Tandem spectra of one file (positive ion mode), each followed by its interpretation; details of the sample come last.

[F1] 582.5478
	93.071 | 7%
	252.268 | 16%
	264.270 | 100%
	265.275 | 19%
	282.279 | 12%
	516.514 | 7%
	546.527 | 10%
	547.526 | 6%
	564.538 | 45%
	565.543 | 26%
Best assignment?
Likely formula C36H71NO4 ([M+H]+, ion C36H72NO4+). Class: Sphingolipids. (p = 0.98). It comes off at 7.5 min.
Peak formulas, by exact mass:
93.071: C7H9+
252.268: C17H34N+
264.270: C18H34N+
282.279: C18H36NO+
516.514: C35H66NO+ (CH6O3 lost)
546.527: C36H68NO2+ (2 H2O lost)
564.538: C36H70NO3+ (H2O lost)

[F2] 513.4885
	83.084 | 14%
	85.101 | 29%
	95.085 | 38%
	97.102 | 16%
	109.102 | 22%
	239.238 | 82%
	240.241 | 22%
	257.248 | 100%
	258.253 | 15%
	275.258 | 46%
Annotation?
The ion is C32H65O4+. (p = 1.00). It comes off at 6.5 min.
Peak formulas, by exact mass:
85.101: C6H13+
95.085: C7H11+
97.102: C7H13+
109.102: C8H13+
239.238: C16H31O+
257.248: C16H33O2+
275.258: C16H35O3+

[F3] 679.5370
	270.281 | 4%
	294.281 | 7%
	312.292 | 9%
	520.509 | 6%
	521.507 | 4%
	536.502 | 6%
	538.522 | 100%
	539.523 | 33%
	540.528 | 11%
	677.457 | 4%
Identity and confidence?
Likely formula C36H75N2O7P ([M+H]+, ion C36H76N2O7P+). Class: Organic phosphoric acids and derivatives. (p = 0.94). It comes off at 6.8 min.
Peak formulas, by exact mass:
270.281: C17H36NO+
294.281: C19H36NO+
312.292: C19H38NO2+
520.509: C34H66NO2+
521.507: C33H65N2O2+
536.502: C34H66NO3+
538.522: C34H68NO3+

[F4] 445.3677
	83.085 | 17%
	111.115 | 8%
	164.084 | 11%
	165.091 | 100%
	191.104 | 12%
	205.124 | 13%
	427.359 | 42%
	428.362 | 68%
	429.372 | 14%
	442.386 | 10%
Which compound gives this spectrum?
The ion is C29H49O3+. Class: Prenol lipids. (p = 1.00). It comes off at 7.0 min.
Peak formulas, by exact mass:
83.085: C6H11+
165.091: C10H13O2+
205.124: C13H17O2+
427.359: C29H47O2+ (H2O lost)

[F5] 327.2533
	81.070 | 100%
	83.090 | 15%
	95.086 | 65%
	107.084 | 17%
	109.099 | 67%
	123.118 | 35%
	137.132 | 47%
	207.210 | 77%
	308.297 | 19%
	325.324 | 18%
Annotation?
The ion is C19H35O4+. (p = 0.98). It comes off at 5.3 min.
Peak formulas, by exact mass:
81.070: C6H9+
95.086: C7H11+
123.118: C9H15+
137.132: C10H17+
207.210: C15H27+

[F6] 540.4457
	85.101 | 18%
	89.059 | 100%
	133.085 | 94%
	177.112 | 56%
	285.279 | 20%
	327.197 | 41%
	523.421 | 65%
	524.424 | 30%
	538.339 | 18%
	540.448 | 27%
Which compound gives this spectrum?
Likely formula C28H58O8 ([M+NH4]+, ion C28H62NO8+). Class: Organooxygen compounds. (p = 0.95). It comes off at 5.5 min.
Chance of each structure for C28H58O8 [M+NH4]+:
CCCCCCCCCCCCCCOCCOCCOCCOCCOCCOCCOCCO 0.52
other 0.48
Peak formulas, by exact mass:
85.101: C6H13+
285.279: C18H37O2+
523.421: C28H59O8+ (NH3 lost)
540.448: C28H62NO8+ precursor

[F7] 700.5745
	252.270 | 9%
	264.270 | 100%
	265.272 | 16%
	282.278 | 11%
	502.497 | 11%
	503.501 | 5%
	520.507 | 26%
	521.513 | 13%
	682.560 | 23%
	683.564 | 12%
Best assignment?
Lipid: HexCer 18:1;O2/16:0 (C40H77NO8, [M+H]+). It comes off at 7.5 min.
Peak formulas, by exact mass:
252.270: C17H34N+
264.270: C18H34N+
282.278: C18H36NO+
502.497: C34H64NO+
520.507: C34H66NO2+
682.560: C40H76NO7+ (H2O lost)

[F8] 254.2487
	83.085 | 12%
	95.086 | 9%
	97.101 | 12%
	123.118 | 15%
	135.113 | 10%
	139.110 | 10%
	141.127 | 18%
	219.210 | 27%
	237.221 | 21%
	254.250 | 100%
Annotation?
The ion is C16H32NO+. (p = 0.97). It comes off at 5.2 min.
Peak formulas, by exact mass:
83.085: C6H11+
95.086: C7H11+
97.101: C7H13+
123.118: C9H15+
141.127: C9H17O+
219.210: C16H27+ (H2O + NH3 lost)
237.221: C16H29O+ (NH3 lost)
254.250: C16H32NO+ precursor

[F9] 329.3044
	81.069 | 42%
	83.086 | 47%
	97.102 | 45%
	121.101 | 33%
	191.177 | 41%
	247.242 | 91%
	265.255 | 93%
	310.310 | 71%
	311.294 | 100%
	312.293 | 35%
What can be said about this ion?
Likely formula C20H40O3 ([M+H]+, ion C20H41O3+). Class: Fatty Acyls. (p = 0.94). It comes off at 6.4 min.
Chance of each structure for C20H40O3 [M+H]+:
ethyl 12-hydroxyoctadecanoate, CCCCCCC(O)CCCCCCCCCCC(=O)OCC 0.09
ethyl 10-hydroxyoctadecanoate, CCCCCCCCC(O)CCCCCCCCC(=O)OCC 0.07
ethyl 9-hydroxyoctadecanoate, CCCCCCCCCC(O)CCCCCCCC(=O)OCC 0.06
other 0.78
Peak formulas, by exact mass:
81.069: C6H9+
83.086: C6H11+
97.102: C7H13+
121.101: C9H13+
247.242: C18H31+ (C2H10O3 lost)
311.294: C20H39O2+ (H2O lost)

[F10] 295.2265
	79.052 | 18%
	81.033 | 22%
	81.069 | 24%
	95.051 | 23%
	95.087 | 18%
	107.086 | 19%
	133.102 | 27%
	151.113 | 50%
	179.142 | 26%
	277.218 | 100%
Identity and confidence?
The ion is C18H31O3+. (p = 1.00). It comes off at 4.6 min.
Peak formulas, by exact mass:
81.033: C5H5O+
81.069: C6H9+
95.087: C7H11+
107.086: C8H11+
133.102: C10H13+
151.113: C10H15O+
179.142: C12H19O+
277.218: C18H29O2+ (H2O lost)

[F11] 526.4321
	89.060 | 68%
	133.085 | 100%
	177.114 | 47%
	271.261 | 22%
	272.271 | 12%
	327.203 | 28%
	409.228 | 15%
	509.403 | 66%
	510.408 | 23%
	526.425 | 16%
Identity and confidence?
Likely formula C27H56O8 ([M+NH4]+, ion C27H60NO8+). (p = 0.95). It comes off at 5.1 min.
Chance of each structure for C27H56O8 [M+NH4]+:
CCCCCCCCCCCCCOCCOCCOCCOCCOCCOCCOCCO 0.23
CC(C)CCCCCCCCCCOCCOCCOCCOCCOCCOCCOCCO 0.15
other 0.62
Peak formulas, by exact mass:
327.203: C14H31O8+
509.403: C27H57O8+ (NH3 lost)

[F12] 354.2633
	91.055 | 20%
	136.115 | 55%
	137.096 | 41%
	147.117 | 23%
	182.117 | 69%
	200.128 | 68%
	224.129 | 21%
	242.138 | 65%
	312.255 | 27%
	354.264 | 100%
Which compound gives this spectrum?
The ion is C20H36NO4+. (p = 0.93). It comes off at 4.3 min.
Peak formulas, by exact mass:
91.055: C7H7+
137.096: C9H13O+
147.117: C11H15+
182.117: C10H16NO2+
200.128: C10H18NO3+
224.129: C12H18NO3+
242.138: C12H20NO4+
312.255: C18H34NO3+ (C2H2O lost)
354.264: C20H36NO4+ precursor

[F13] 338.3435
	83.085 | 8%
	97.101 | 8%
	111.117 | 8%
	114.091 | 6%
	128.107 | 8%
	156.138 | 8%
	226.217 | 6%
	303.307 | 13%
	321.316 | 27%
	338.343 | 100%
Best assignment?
The ion is C22H44NO+. Class: Fatty Acyls. (p = 1.00). It comes off at 7.4 min.
Peak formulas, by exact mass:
83.085: C6H11+
97.101: C7H13+
111.117: C8H15+
114.091: C6H12NO+
128.107: C7H14NO+
156.138: C9H18NO+
226.217: C14H28NO+
303.307: C22H39+ (H2O + NH3 lost)
321.316: C22H41O+ (NH3 lost)
338.343: C22H44NO+ precursor

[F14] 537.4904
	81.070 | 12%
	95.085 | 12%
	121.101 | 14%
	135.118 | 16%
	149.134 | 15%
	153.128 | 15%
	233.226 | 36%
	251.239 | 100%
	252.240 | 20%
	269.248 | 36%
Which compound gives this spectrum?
The ion is C34H65O4+. (p = 1.00). It comes off at 6.4 min.
Peak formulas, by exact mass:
81.070: C6H9+
95.085: C7H11+
121.101: C9H13+
135.118: C10H15+
153.128: C10H17O+
233.226: C17H29+
251.239: C17H31O+
269.248: C17H33O2+

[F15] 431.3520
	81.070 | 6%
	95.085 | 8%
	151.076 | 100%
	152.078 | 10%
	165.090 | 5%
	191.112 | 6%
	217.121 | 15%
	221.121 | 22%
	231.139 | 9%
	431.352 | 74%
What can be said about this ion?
The ion is C28H47O3+. Class: Prenol lipids. (p = 1.00). It comes off at 5.4 min.
Peak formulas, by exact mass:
81.070: C6H9+
95.085: C7H11+
151.076: C9H11O2+
165.090: C10H13O2+
217.121: C14H17O2+
231.139: C15H19O2+
431.352: C28H47O3+ precursor

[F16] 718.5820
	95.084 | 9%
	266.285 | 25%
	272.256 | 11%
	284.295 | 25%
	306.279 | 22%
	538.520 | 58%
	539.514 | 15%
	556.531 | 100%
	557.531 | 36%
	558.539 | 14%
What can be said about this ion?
[M+H]+ of HexCer 34:0;O3, C40H79NO9. (p = 0.92). It comes off at 7.5 min.
Peak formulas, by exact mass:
266.285: C18H36N+
272.256: C16H34NO2+
284.295: C18H38NO+
306.279: C20H36NO+
538.520: C34H68NO3+
556.531: C34H70NO4+
557.531: C38H69O2+

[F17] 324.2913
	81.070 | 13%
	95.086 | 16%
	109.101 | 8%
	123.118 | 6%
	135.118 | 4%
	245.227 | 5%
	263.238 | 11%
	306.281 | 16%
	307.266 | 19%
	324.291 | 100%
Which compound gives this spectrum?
The ion is C20H38NO2+. (p = 1.00). It comes off at 5.0 min.
Peak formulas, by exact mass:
81.070: C6H9+
95.086: C7H11+
109.101: C8H13+
123.118: C9H15+
245.227: C18H29+ (C2H9NO2 lost)
263.238: C18H31O+ (C2H7NO lost)
306.281: C20H36NO+ (H2O lost)
307.266: C20H35O2+ (NH3 lost)
324.291: C20H38NO2+ precursor

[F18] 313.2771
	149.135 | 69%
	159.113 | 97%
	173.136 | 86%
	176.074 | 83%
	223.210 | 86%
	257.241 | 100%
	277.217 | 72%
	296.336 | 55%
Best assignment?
No confident match or formula. It comes off at 7.5 min.

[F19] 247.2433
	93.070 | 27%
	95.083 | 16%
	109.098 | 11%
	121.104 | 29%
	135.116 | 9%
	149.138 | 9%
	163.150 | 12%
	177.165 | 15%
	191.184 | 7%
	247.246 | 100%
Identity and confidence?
Unassigned. It comes off at 5.0 min.

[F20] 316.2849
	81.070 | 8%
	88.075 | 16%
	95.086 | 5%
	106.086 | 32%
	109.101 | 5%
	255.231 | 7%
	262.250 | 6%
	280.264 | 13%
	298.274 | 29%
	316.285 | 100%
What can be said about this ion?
Likely formula C18H37NO3 ([M+H]+, ion C18H38NO3+). (p = 0.89). It comes off at 4.4 min.
Chance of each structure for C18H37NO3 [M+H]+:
N,N-bis(2-hydroxyethyl)tetradecanamide, CCCCCCCCCCCCCC(=O)N(CCO)CCO 0.24
2-(hydroxymethyl)-5-tridecylpyrrolidine-3,4-diol, CCCCCCCCCCCCCC1NC(CO)C(O)C1O 0.06
CCCCCCCCCCCCC1CC(O)C(O)C(CO)N1 (in silico) 0.03
other 0.67
Peak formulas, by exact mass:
81.070: C6H9+
88.075: C4H10NO+
95.086: C7H11+
106.086: C4H12NO2+
109.101: C8H13+
255.231: C16H31O2+ (C2H7NO lost)
280.264: C18H34NO+ (2 H2O lost)
298.274: C18H36NO2+ (H2O lost)
316.285: C18H38NO3+ precursor

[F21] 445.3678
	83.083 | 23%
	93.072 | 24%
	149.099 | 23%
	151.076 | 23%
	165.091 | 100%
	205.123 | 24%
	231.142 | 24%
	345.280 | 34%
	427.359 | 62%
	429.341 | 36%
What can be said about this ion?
The ion is C29H49O3+. (p = 0.94). It comes off at 6.0 min.
Peak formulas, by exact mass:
151.076: C9H11O2+
165.091: C10H13O2+
205.123: C13H17O2+
345.280: C23H37O2+
427.359: C29H47O2+ (H2O lost)

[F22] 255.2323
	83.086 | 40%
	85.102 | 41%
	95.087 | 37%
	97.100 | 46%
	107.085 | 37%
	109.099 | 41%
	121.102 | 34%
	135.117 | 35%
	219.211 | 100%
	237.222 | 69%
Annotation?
The ion is C16H31O2+. (p = 1.00). It comes off at 5.9 min.
Peak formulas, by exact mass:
83.086: C6H11+
85.102: C6H13+
95.087: C7H11+
97.100: C7H13+
107.085: C8H11+
121.102: C9H13+
135.117: C10H15+
219.211: C16H27+ (2 H2O lost)
237.222: C16H29O+ (H2O lost)

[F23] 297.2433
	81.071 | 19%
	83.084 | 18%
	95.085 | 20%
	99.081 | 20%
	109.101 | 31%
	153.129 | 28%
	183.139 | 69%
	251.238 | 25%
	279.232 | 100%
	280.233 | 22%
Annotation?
Likely formula C18H32O3 ([M+H]+, ion C18H33O3+). (p = 0.81). It comes off at 4.9 min.
Peak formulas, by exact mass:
81.071: C6H9+
95.085: C7H11+
99.081: C6H11O+
109.101: C8H13+
183.139: C11H19O2+
251.238: C17H31O+ (CH2O2 lost)
279.232: C18H31O2+ (H2O lost)

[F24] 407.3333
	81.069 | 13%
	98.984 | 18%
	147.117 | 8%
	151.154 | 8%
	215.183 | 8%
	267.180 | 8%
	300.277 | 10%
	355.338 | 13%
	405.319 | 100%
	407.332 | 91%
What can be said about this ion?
Not annotated. It comes off at 7.5 min.

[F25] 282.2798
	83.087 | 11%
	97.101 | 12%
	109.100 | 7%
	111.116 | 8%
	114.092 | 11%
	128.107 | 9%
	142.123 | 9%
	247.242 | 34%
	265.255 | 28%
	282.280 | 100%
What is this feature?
Likely formula C18H35NO ([M+H]+, ion C18H36NO+). Class: Fatty Acyls. (p = 0.86). It comes off at 5.9 min.
Peak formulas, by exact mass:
83.087: C6H11+
97.101: C7H13+
109.100: C8H13+
111.116: C8H15+
114.092: C6H12NO+
128.107: C7H14NO+
142.123: C8H16NO+
247.242: C18H31+ (H2O + NH3 lost)
265.255: C18H33O+ (NH3 lost)
282.280: C18H36NO+ precursor

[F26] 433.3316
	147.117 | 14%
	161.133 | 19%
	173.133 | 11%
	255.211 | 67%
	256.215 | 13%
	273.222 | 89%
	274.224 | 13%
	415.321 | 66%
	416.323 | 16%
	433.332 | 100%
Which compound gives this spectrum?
The ion is C27H45O4+. (p = 1.00). It comes off at 4.7 min.
Peak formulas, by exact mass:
147.117: C11H15+
161.133: C12H17+
173.133: C13H17+
255.211: C19H27+
273.222: C19H29O+
415.321: C27H43O3+ (H2O lost)
433.332: C27H45O4+ precursor

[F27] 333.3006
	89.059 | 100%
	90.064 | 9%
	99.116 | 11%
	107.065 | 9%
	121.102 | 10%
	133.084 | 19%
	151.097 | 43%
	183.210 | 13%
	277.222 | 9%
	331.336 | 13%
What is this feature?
Likely formula C19H40O4 ([M+H]+, ion C19H41O4+). Class: Organooxygen compounds. (p = 0.94). It comes off at 5.4 min.
Chance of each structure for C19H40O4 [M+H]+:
2-[2-(2-tridecoxyethoxy)ethoxy]ethanol, CCCCCCCCCCCCCOCCOCCOCCO 0.43
2-[2-[2-(2-pentyloctoxy)ethoxy]ethoxy]ethanol, CCCCCCC(CCCCC)COCCOCCOCCO 0.03
other 0.54
Peak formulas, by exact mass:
99.116: C7H15+
121.102: C9H13+
151.097: C6H15O4+
183.210: C13H27+

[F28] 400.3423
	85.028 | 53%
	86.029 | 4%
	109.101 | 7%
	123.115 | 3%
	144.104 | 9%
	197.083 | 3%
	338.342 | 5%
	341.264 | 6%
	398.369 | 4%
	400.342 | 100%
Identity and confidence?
The ion is C23H46NO4+. Class: Fatty Acyls. (p = 1.00). It comes off at 5.9 min.
Peak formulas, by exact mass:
85.028: C4H5O2+
109.101: C8H13+
338.342: C22H44NO+ (CH2O3 lost)
400.342: C23H46NO4+ precursor

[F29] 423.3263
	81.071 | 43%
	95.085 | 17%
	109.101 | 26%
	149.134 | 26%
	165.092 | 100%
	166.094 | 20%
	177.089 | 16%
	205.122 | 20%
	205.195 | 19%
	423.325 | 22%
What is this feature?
The ion is C29H43O2+. Class: Prenol lipids. (p = 1.00). It comes off at 7.1 min.
Chance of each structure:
Vatiquinone, CC(C)=CCCC(C)=CCCC(C)=CCCC(C)(O)CCC1=C(C)C(=O)C(C)=C(C)C1=O as [M+H-H2O]+ 0.30
CC(C)=CCCC(C)=CC=CC(C)=CCCC1(C)CCc2c(C)c(O)c(C)c(C)c2O1 as [M+H]+ 0.10
other 0.60
Peak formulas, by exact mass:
81.071: C6H9+
95.085: C7H11+
109.101: C8H13+
165.092: C10H13O2+
205.122: C13H17O2+
205.195: C15H25+
423.325: C29H43O2+ precursor

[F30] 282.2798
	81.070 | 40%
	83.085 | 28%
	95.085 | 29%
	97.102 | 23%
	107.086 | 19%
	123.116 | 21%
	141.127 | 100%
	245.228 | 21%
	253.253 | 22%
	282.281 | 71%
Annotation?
The ion is C18H36NO+. (p = 0.98). It comes off at 5.2 min.
Peak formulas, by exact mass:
81.070: C6H9+
83.085: C6H11+
95.085: C7H11+
97.102: C7H13+
107.086: C8H11+
123.116: C9H15+
141.127: C9H17O+
253.253: C17H33O+ (CH3N lost)
282.281: C18H36NO+ precursor

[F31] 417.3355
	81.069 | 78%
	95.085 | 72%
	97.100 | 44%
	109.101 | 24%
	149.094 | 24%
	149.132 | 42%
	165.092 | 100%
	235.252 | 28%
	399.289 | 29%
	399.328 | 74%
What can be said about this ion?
The ion is C27H45O3+. Class: Steroids and steroid derivatives. (p = 0.98). It comes off at 5.9 min.
Chance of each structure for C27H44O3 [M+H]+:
Secalciferol, C=C1CCC(O)CC1=CC=C1CCCC2(C)C1CCC2C(C)CCC(O)C(C)(C)O 0.46
3beta,26-dihydroxycholest-5-en-7-one, CC(CO)CCCC(C)C1CCC2C3C(=O)C=C4CC(O)CCC4(C)C3CCC12C 0.08
7-keto-25-hydroxycholesterol, CC(CCCC(C)(C)O)C1CCC2C3C(=O)C=C4CC(O)CCC4(C)C3CCC12C 0.06
other 0.40
Peak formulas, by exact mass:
81.069: C6H9+
95.085: C7H11+
97.100: C7H13+
109.101: C8H13+
149.132: C11H17+
165.092: C10H13O2+
399.328: C27H43O2+ (H2O lost)

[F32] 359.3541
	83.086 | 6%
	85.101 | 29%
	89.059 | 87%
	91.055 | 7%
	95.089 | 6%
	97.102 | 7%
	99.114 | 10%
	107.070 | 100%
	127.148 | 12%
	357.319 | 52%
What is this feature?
Likely formula C22H46O3 ([M+H]+, ion C22H47O3+). (p = 0.95). It comes off at 7.5 min.
Chance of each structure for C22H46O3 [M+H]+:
2-(2-octadecoxyethoxy)ethanol, CCCCCCCCCCCCCCCCCCOCCOCCO 0.42
2-[2-(16-methylheptadecoxy)ethoxy]ethanol, CC(C)CCCCCCCCCCCCCCCOCCOCCO 0.06
other 0.52
Peak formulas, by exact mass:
83.086: C6H11+
85.101: C6H13+
97.102: C7H13+
107.070: C4H11O3+
127.148: C9H19+

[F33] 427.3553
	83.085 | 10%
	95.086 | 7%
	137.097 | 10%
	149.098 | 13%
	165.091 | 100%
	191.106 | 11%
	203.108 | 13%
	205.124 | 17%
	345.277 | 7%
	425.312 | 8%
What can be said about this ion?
The ion is C29H47O2+. Class: Prenol lipids. (p = 0.94). It comes off at 6.0 min.
Chance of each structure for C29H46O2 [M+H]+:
CC(C)=CCCC(C)=CCCC(C)CCCC1(C)CCc2c(C)c(O)c(C)c(C)c2O1 0.27
other 0.73
Peak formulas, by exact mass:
83.085: C6H11+
95.086: C7H11+
137.097: C9H13O+
165.091: C10H13O2+
191.106: C12H15O2+
203.108: C13H15O2+
205.124: C13H17O2+
345.277: C23H37O2+ (C6H10 lost)

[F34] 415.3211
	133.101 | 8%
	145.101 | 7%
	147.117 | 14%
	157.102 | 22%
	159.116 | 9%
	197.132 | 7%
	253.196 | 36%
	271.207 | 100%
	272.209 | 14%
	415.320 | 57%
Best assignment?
[M+H]+, C27H42O3, CC1CCC2(OC1)OC1CC3C4CC=C5CC(O)CCC5(C)C4CCC3(C)C1C2C, diosgenin [level 2]. Class: Prenol lipids. It comes off at 6.5 min.
Peak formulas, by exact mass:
133.101: C10H13+
145.101: C11H13+
147.117: C11H15+
157.102: C12H13+
159.116: C12H15+
197.132: C15H17+
253.196: C19H25+
271.207: C19H27O+
415.320: C27H43O3+ precursor

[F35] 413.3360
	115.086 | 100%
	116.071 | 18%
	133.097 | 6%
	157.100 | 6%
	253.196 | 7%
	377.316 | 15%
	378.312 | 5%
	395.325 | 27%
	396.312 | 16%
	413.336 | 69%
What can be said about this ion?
Likely formula C23H44N2O4 ([M+H]+, ion C23H45N2O4+). Class: Carboxylic acids and derivatives. (p = 0.87). It comes off at 4.6 min.
Peak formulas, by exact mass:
115.086: C5H11N2O+
116.071: C5H10NO2+
133.097: C5H13N2O2+
377.316: C23H41N2O2+ (2 H2O lost)
395.325: C23H43N2O3+ (H2O lost)
396.312: C23H42NO4+ (NH3 lost)
413.336: C23H45N2O4+ precursor

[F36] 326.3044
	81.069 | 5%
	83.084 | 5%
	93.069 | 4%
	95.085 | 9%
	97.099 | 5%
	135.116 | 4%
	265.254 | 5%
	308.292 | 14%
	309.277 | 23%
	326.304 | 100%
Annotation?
The ion is C20H40NO2+. Class: Organonitrogen compounds. (p = 1.00). It comes off at 5.5 min.
Peak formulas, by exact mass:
81.069: C6H9+
95.085: C7H11+
135.116: C10H15+
265.254: C18H33O+ (C2H7NO lost)
309.277: C20H37O2+ (NH3 lost)
326.304: C20H40NO2+ precursor

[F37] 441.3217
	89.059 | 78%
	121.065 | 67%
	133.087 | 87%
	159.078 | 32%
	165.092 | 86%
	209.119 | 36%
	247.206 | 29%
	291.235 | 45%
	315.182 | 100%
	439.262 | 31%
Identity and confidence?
Likely formula C25H44O6 ([M+H]+, ion C25H45O6+). (p = 0.93). It comes off at 4.8 min.
Chance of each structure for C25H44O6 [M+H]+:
CCCCCCC(C)(C)c1ccc(OCCOCCOCCOCCOCCO)cc1 0.23
CCCCCCCCCc1ccc(OCCOCCOCCOCCOCCO)cc1 0.22
other 0.55
Peak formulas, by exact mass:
121.065: C8H9O+
165.092: C10H13O2+
247.206: C17H27O+
315.182: C16H27O6+

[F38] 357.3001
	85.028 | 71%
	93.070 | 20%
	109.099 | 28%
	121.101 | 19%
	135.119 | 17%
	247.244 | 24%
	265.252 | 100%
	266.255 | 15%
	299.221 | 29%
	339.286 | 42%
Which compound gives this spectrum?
Likely formula C21H40O4 ([M+H]+, ion C21H41O4+). Class: Glycerolipids. (p = 0.93). It comes off at 4.3 min.
Peak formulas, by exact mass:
85.028: C4H5O2+
93.070: C7H9+
121.101: C9H13+
247.244: C18H31+
265.252: C18H33O+ (C3H8O3 lost)
299.221: C17H31O4+ (C4H10 lost)

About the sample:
Species: Homo sapiens
Acquired on: maXis
Extract: 90% ethanol
Method: RP C18 LC-MS/MS positive, maXis qTOF
Material: feces (swab extract)
Study: AMG 500 antibiotics 09222016
Accession: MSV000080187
